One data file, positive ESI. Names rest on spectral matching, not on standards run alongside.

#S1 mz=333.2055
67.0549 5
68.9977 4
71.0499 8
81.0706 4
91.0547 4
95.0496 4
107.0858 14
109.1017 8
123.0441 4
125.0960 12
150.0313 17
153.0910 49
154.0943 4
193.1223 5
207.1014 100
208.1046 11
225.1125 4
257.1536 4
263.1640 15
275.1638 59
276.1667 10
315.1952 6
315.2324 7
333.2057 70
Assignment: C20H29O4+; most likely C20H28O4 as [M+H]+. No structure assigned. tR 1.4 min.
Peaks: 67.0549 C5H7+ | 71.0499 C4H7O+ | 107.0858 C8H11+ | 109.1017 C8H13+ | 123.0441 C7H7O2+ | 125.0960 C8H13O+ | 150.0313 C8H6O3+• | 153.0910 C9H13O2+ | 193.1223 C12H17O2+ | 207.1014 C12H15O3+ | 263.1640 C16H23O3+ loss of C4H6O | 275.1638 C17H23O3+ loss of C3H6O | 333.2057 precursor
Candidates for C20H28O4 [M+H]+, with the chance of each: Cannabichromanon, CCCCCc1cc(O)c2c(c1)OC(C)(C)C(CCC(C)=O)C2=O: 0.53 | none of these: 0.47

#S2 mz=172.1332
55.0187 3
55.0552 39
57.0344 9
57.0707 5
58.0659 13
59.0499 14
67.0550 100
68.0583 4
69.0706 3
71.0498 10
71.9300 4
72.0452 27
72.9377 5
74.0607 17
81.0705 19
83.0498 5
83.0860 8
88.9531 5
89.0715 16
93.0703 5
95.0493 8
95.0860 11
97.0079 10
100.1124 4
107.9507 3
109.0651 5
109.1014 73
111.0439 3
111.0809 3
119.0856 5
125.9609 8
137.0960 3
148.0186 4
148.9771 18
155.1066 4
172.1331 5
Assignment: Ion formula C9H18NO2+; adduct and structure open. tR 1.4 min.
Peaks: 55.0552 C4H7+ | 57.0344 C3H5O+ | 57.0707 C4H9+ | 59.0499 C3H7O+ | 67.0550 C5H7+ | 71.0498 C4H7O+ | 81.0705 C6H9+ loss of C3H9NO2 | 83.0498 C5H7O+ loss of C4H11NO | 83.0860 C6H11+ loss of C3H7NO2 | 93.0703 C7H9+ loss of C2H9NO2 | 95.0493 C6H7O+ loss of C3H11NO | 95.0860 C7H11+ loss of C2H7NO2 | 109.0651 C7H9O+ loss of C2H9NO | 109.1014 C8H13+ loss of CH5NO2 | 119.0856 C9H11+ loss of 2 H2O + NH3 | 155.1066 C9H15O2+ loss of NH3 | 172.1331 precursor

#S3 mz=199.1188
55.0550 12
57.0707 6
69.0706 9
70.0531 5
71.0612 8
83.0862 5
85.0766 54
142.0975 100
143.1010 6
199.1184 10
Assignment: Level 2: Mebicar | C8H14N4O2 | [M+H]+ | CN1C(=O)N(C)C2C1N(C)C(=O)N2C. tR 1.4 min.
Peaks: 71.0612 C3H7N2+ | 85.0766 C4H9N2+ | 142.0975 C6H12N3O+ loss of C2H3NO | 199.1184 precursor

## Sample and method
Study organism: Water
Sample: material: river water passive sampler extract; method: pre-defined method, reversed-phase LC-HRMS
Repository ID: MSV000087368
